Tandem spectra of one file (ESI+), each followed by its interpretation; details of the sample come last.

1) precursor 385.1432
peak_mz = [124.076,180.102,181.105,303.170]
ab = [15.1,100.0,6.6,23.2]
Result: Unknown. RT = 3.2 min

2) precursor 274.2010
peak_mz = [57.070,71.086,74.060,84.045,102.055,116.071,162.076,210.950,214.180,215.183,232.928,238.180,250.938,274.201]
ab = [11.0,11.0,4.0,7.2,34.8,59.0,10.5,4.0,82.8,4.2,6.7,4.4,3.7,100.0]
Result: Ion C14H28NO4+, likely [M+H]+ of C14H27NO4; structure open. Estimated probability 0.88. RT = 3.2 min.
Annotated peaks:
57.070 C4H9+
71.086 C5H11+
74.060 C3H8NO+
84.045 C4H6NO+ loss of C10H22O3
102.055 C4H8NO2+ loss of C10H20O2
116.071 C5H10NO2+ loss of C9H18O2
162.076 C6H12NO4+ loss of C8H16
214.180 C12H24NO2+ loss of C2H4O2
238.180 C14H24NO2+ loss of 2 H2O
274.201 C14H28NO4+ (precursor)

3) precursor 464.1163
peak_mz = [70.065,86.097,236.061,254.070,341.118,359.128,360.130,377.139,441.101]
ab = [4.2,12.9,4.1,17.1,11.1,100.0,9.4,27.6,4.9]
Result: Not annotated. RT = 3.2 min

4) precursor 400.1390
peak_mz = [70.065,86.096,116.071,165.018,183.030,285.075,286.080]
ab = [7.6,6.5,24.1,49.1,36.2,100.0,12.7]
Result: The ion is C21H22NO7+. Likely class: Flavonoids. Estimated probability 0.96. RT = 3.2 min.
Annotated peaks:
70.065 C4H8N+
86.096 C5H12N+
116.071 C5H10NO2+
165.018 C8H5O4+
183.030 C8H7O5+
285.075 C16H13O5+ loss of C5H9NO2

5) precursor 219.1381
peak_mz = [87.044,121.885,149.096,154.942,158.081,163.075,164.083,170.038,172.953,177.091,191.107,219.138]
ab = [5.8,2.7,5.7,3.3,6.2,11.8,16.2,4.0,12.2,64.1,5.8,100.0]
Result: The ion is C14H19O2+. Estimated probability 0.99. RT = 3.2 min.
Annotated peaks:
87.044 C4H7O2+ loss of C10H12
149.096 C10H13O+ loss of C4H6O
163.075 C10H11O2+ loss of C4H8
164.083 C10H12O2+•
177.091 C11H13O2+ loss of C3H6
191.107 C12H15O2+ loss of C2H4
219.138 C14H19O2+ (precursor)
Candidates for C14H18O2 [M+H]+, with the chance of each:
0.23 2,2,7,7-tetramethyl-3,6-dihydrofuro[3,2-g][1]benzofuran, CC1(C)Cc2ccc3c(c2O1)OC(C)(C)C3
0.17 2,2-dimethyl-7-(2-methylprop-2-enoxy)-3H-1-benzofuran, C=C(C)COc1cccc2c1OC(C)(C)C2
0.60 other

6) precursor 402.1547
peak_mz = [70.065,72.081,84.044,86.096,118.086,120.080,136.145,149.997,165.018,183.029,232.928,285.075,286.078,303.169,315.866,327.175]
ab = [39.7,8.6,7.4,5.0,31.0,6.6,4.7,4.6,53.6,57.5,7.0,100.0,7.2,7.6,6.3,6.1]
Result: Best ion formula, uncertain: C21H24NO7+. Estimated probability 0.66. RT = 3.2 min.
Annotated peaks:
165.018 C8H5O4+
183.029 C8H7O5+
285.075 C16H13O5+ loss of C5H11NO2

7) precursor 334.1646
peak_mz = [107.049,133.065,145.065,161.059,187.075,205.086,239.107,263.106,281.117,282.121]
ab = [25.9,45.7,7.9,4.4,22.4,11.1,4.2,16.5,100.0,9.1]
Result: The ion is C18H24NO5+. Estimated probability 1.00. RT = 3.3 min.
Annotated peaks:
107.049 C7H7O+
133.065 C9H9O+
145.065 C10H9O+ loss of C8H15NO4
161.059 C10H9O2+ loss of C8H15NO3
187.075 C12H11O2+ loss of C6H13NO3
205.086 C12H13O3+ loss of C6H11NO2
239.107 C16H15O2+ loss of C2H9NO3
263.106 C18H15O2+ loss of H9NO3
281.117 C18H17O3+ loss of 2 H2O + NH3

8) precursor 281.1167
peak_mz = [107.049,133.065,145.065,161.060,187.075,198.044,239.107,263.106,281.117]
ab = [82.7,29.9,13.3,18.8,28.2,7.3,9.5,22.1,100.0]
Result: The ion is C18H17O3+. Estimated probability 1.00. RT = 3.3 min.
Annotated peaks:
107.049 C7H7O+ loss of C11H10O2
133.065 C9H9O+ loss of C9H8O2
145.065 C10H9O+ loss of C8H8O2
161.060 C10H9O2+ loss of C8H8O
187.075 C12H11O2+ loss of C6H6O
239.107 C16H15O2+ loss of C2H2O
263.106 C18H15O2+ loss of H2O
281.117 C18H17O3+ (precursor)

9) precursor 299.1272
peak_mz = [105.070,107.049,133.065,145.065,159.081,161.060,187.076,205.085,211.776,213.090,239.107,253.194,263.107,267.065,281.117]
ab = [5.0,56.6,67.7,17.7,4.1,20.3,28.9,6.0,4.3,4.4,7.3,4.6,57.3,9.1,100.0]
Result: Neutral formula C18H18O4 ([M+H]+); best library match Enterolactone, SMILES O=C1OCC(Cc2cccc(O)c2)C1Cc1cccc(O)c1. RT = 3.3 min.
Annotated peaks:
107.049 C7H7O+ (piece *Cc1cccc(O)c1)
133.065 C9H9O+ loss of C9H10O3
145.065 C10H9O+ loss of C8H10O3
159.081 C11H11O+ loss of C7H8O3
161.060 C10H9O2+ loss of C8H10O2
187.076 C12H11O2+ loss of C6H8O2
205.085 C12H13O3+ loss of C6H6O
239.107 C16H15O2+ loss of C2H4O2
263.107 C18H15O2+ loss of 2 H2O
281.117 C18H17O3+ loss of H2O

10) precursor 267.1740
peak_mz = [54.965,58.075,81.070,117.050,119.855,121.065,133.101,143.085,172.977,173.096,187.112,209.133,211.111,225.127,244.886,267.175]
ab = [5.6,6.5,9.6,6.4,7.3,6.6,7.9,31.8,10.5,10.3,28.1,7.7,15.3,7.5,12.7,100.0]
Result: The ion is C19H23O+. Estimated probability 0.98. RT = 3.3 min.
Annotated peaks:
81.070 C6H9+ loss of C13H14O
121.065 C8H9O+ loss of C11H14
133.101 C10H13+ loss of C9H10O
143.085 C11H11+ loss of C8H12O
173.096 C12H13O+ loss of C7H10
187.112 C13H15O+ loss of C6H8
209.133 C16H17+ loss of C3H6O
211.111 C15H15O+ loss of C4H8
225.127 C16H17O+ loss of C3H6
267.175 C19H23O+ (precursor)

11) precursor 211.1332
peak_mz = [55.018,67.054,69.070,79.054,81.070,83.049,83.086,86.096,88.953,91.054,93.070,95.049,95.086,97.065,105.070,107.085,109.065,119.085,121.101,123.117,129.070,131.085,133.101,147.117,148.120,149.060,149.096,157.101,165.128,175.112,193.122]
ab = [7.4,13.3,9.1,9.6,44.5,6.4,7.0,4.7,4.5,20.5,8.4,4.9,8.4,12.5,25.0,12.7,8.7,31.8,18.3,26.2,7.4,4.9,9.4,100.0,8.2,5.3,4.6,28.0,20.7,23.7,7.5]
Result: The ion is C12H19O3+. Possibly formed in the source. Estimated probability 1.00. RT = 3.4 min.
Annotated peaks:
55.018 C3H3O+ loss of C9H16O2
67.054 C5H7+ loss of C7H12O3
69.070 C5H9+ loss of C7H10O3
79.054 C6H7+ loss of C6H12O3
81.070 C6H9+ loss of C6H10O3
83.049 C5H7O+ loss of C7H12O2
83.086 C6H11+ loss of C6H8O3
91.054 C7H7+ loss of C5H12O3
93.070 C7H9+ loss of C5H10O3
95.049 C6H7O+ loss of C6H12O2
95.086 C7H11+ loss of C5H8O3
97.065 C6H9O+ loss of C6H10O2
105.070 C8H9+ loss of C4H10O3
107.085 C8H11+ loss of C4H8O3
109.065 C7H9O+ loss of C5H10O2
119.085 C9H11+ loss of C3H8O3
121.101 C9H13+ loss of C3H6O3
123.117 C9H15+ loss of C3H4O3
129.070 C10H9+ loss of C2H10O3
131.085 C10H11+ loss of C2H8O3
133.101 C10H13+ loss of C2H6O3
147.117 C11H15+ loss of CH2O2 + H2O
149.060 C9H9O2+ loss of C3H10O
149.096 C10H13O+ loss of C2H6O2
157.101 C12H13+ loss of 3 H2O
165.128 C11H17O+ loss of CH2O2
175.112 C12H15O+ loss of 2 H2O
193.122 C12H17O2+ loss of H2O

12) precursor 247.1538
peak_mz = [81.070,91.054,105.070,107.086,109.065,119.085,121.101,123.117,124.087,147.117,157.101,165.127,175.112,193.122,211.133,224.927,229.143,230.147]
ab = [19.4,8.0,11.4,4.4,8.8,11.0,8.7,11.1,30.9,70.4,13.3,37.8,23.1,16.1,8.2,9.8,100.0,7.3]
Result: Ion C12H23O5+, likely [M+H]+ of C12H22O5; structure open. Estimated probability 0.98. RT = 3.4 min.
Annotated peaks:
81.070 C6H9+ loss of C6H14O5
91.054 C7H7+ loss of C5H16O5
105.070 C8H9+ loss of C4H14O5
107.086 C8H11+ loss of C4H12O5
109.065 C7H9O+ loss of C5H14O4
119.085 C9H11+ loss of C3H12O5
121.101 C9H13+ loss of C3H10O5
123.117 C9H15+ loss of C3H8O5
147.117 C11H15+ loss of CH8O5
157.101 C12H13+ loss of H10O5
165.127 C11H17O+ loss of CH6O4
175.112 C12H15O+ loss of H8O4
193.122 C12H17O2+ loss of 3 H2O
211.133 C12H19O3+ loss of 2 H2O
229.143 C12H21O4+ loss of H2O
Candidates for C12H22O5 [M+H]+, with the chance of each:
0.30 3-hydroxydodecanedioic acid, O=C(O)CCCCCCCCC(O)CC(=O)O
0.08 6-hydroxydodecanedioic acid, O=C(O)CCCCCC(O)CCCCC(=O)O
0.05 5-hydroxydodecanedioic acid, O=C(O)CCCCCCC(O)CCCC(=O)O
0.57 other

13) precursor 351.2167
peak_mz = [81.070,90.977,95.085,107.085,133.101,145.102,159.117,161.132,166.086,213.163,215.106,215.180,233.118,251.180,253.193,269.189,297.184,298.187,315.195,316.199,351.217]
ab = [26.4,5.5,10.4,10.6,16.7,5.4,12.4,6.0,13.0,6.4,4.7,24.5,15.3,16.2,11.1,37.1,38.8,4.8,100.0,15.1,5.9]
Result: Ion C20H31O5+, likely [M+H]+ of C20H30O5; structure open. Estimated probability 0.94. RT = 3.4 min.
Annotated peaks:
81.070 C6H9+
95.085 C7H11+
107.085 C8H11+
133.101 C10H13+
145.102 C11H13+
159.117 C12H15+ loss of C8H16O5
161.132 C12H17+ loss of C8H14O5
213.163 C16H21+ loss of C4H10O5
215.180 C16H23+ loss of C4H8O5
233.118 C14H17O3+ loss of C6H14O2
251.180 C19H23+ loss of CH8O5
269.189 C19H25O+ loss of CH6O4
297.184 C20H25O2+ loss of 3 H2O
315.195 C20H27O3+ loss of 2 H2O
351.217 C20H31O5+ (precursor)

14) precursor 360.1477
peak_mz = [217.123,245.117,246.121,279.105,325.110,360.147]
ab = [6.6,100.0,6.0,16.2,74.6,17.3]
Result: Ion C16H26NO6S+, likely [M+NH4]+ of C16H22O6S; structure open. Estimated probability 0.90. RT = 3.4 min.
Annotated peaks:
217.123 C14H17O2+ loss of C2H9NO4S
245.117 C15H17O3+ loss of CH9NO3S
279.105 C15H19O3S+ loss of CH7NO3
325.110 C16H21O5S+ loss of H2O + NH3
360.147 C16H26NO6S+ (precursor)
Candidates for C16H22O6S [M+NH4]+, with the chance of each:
0.15 C=C1CC(O)C2C(CS(=O)OC)C(=O)OC2C2C(C)C(=O)CC12
0.07 CC1CC2OC(=O)C(CS(C)(=O)=O)C2C(O)C2(C)C(=O)C=CC12
0.07 C=C1CC(O)C2C(CS(C)(=O)=O)C(=O)OC2C2C(C)C(=O)CC12
0.71 other

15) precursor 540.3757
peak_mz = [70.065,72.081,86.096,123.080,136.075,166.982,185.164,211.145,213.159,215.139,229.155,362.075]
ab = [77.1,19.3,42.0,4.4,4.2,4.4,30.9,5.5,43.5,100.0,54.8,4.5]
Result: Ion C27H50N5O6+, likely [M+H]+ of C27H49N5O6; structure open. Likely class: Polypeptides. Estimated probability 0.95. RT = 3.4 min.
Annotated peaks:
70.065 C4H8N+
72.081 C4H10N+
86.096 C5H12N+
123.080 C8H11O+
136.075 C8H10NO+
185.164 C10H21N2O+
211.145 C11H19N2O2+
213.159 C11H21N2O2+
215.139 C10H19N2O3+
229.155 C11H21N2O3+

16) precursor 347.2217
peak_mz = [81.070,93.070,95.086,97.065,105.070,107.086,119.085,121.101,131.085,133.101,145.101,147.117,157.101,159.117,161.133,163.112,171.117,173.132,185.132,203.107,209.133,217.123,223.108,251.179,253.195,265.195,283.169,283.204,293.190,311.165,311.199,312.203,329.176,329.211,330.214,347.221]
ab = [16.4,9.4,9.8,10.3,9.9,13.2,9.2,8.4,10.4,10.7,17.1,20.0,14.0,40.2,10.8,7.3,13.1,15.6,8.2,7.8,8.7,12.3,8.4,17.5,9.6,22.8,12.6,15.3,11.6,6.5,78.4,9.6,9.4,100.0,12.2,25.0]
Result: The ion is C21H31O4+. Estimated probability 1.00. RT = 3.4 min.
Annotated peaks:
81.070 C6H9+
93.070 C7H9+
95.086 C7H11+
97.065 C6H9O+
105.070 C8H9+
107.086 C8H11+
119.085 C9H11+
121.101 C9H13+
131.085 C10H11+
133.101 C10H13+
145.101 C11H13+
147.117 C11H15+
157.101 C12H13+ loss of C9H18O4
159.117 C12H15+ loss of C9H16O4
161.133 C12H17+ loss of C9H14O4
163.112 C11H15O+ loss of C10H16O3
171.117 C13H15+ loss of C8H16O4
173.132 C13H17+ loss of C8H14O4
185.132 C14H17+ loss of C7H14O4
203.107 C13H15O2+ loss of C8H16O2
217.123 C14H17O2+ loss of C7H14O2
251.179 C19H23+ loss of C2H8O4
253.195 C19H25+ loss of C2H6O4
265.195 C20H25+ loss of CH6O4
283.169 C19H23O2+ loss of C2H8O2
293.190 C21H25O+ loss of 3 H2O
329.211 C21H29O3+ loss of H2O
347.221 C21H31O4+ (precursor)
Candidates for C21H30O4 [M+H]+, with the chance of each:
0.22 CC12CCC(O)CC1=CCC1C2CCC2(C)C1CC1OC12C(=O)CO
0.06 CC1OC(=O)C23CCC4C(CC=C5CC(O)CCC54C)C2(O)CCC13
0.72 other

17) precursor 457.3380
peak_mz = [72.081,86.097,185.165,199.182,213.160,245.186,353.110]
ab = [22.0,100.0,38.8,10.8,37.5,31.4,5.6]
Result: Ion C23H45N4O5+, likely [M+H]+ of C23H44N4O5; structure open. Estimated probability 0.99. RT = 3.5 min.
Annotated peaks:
72.081 C4H10N+
86.097 C5H12N+
185.165 C10H21N2O+
213.160 C11H21N2O2+
245.186 C12H25N2O3+

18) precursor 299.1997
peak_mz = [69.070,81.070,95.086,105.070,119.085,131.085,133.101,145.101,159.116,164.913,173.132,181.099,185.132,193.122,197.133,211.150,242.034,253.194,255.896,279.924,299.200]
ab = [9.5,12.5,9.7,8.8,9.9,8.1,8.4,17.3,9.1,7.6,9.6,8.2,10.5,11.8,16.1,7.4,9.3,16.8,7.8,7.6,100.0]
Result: The ion is C20H27O2+. Likely class: Prenol lipids. Estimated probability 1.00. RT = 3.5 min.
Annotated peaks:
69.070 C5H9+
81.070 C6H9+
95.086 C7H11+
105.070 C8H9+ loss of C12H18O2
119.085 C9H11+ loss of C11H16O2
131.085 C10H11+ loss of C10H16O2
133.101 C10H13+ loss of C10H14O2
145.101 C11H13+ loss of C9H14O2
159.116 C12H15+ loss of C8H12O2
173.132 C13H17+ loss of C7H10O2
185.132 C14H17+ loss of C6H10O2
193.122 C12H17O2+ loss of C8H10
197.133 C15H17+ loss of C5H10O2
299.200 C20H27O2+ (precursor)
Candidates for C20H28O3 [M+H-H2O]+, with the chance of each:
0.35 CC(C)(O)c1ccc2c(c1)CCC1C(C)(C(=O)O)CCCC21C
0.65 other

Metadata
Sample origin: Mus musculus
Instrument: Q Exactive
Preparation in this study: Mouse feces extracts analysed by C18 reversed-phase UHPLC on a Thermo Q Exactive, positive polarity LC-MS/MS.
Genotype: Fpr1 knockout
Material: feces
Medium: high-fat diet
Dataset: SEED - Fpr1
